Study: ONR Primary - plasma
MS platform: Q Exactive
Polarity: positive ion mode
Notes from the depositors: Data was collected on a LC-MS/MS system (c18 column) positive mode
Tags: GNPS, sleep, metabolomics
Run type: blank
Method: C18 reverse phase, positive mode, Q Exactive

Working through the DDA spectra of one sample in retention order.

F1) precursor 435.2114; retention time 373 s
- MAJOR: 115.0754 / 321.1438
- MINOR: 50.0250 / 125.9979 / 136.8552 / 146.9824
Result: C18H37NaO8P+; most likely C18H37O8P as [M+Na]+. No structure assigned. Likely class: Organic phosphoric acids and derivatives. Estimated probability 0.96.
Structure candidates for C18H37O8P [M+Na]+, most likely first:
- bis(2-butoxyethyl) 2-(4-oxobutoxy)ethyl phosphate, CCCCOCCOP(=O)(OCCOCCCC)OCCOCCCC=O: 0.11
- CCCCOCCOP(=O)(OCCOCCCC)OCCOC(=O)CCC (in silico): 0.08
- CCCCOCCOP(=O)(OCCOCCCC)OCCOC(=O)C(C)C (in silico): 0.03
- something else: 0.78
Peak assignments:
- 115.0754 C6H11O2+
- 146.9824 C2H5NaO4P+
- 321.1438 C12H27NaO6P+ (loss of C6H10O2)

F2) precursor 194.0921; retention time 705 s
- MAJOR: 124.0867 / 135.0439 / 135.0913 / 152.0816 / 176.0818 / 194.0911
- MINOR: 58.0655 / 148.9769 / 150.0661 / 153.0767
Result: Ion formula probably C9H12N3O2+. Estimated probability 0.77.
Peak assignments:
- 58.0655 C3H8N+ (loss of C6H4N2O2)
- 124.0867 C6H10N3+ (loss of C3H2O2)
- 135.0439 C8H7O2+ (loss of CH5N3)
- 135.0913 C8H11N2+ (loss of CHNO2)
- 150.0661 C7H8N3O+ (loss of C2H4O)
- 152.0816 C7H10N3O+ (loss of C2H2O)
- 176.0818 C9H10N3O+ (loss of H2O)
- 194.0911 C9H12N3O2+ precursor

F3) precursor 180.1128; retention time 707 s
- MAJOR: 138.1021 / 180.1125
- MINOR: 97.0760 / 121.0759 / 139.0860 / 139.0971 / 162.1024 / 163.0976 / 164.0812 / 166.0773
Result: The ion is C9H14N3O+. Estimated probability 0.99.
Peak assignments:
- 97.0760 C5H9N2+ (loss of C4H5NO)
- 121.0759 C7H9N2+ (loss of C2H5NO)
- 138.1021 C7H12N3+ (loss of C2H2O)
- 139.0860 C7H11N2O+ (loss of C2H3N)
- 162.1024 C9H12N3+ (loss of H2O)
- 164.0812 C8H10N3O+ (loss of CH4)
- 180.1125 C9H14N3O+ precursor

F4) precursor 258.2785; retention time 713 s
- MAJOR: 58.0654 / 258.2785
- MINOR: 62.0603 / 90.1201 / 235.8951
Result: The ion is C16H36NO+. Estimated probability 0.98.
Peak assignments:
- 58.0654 C3H8N+
- 62.0603 C2H8NO+ (loss of C14H28)
- 258.2785 C16H36NO+ precursor
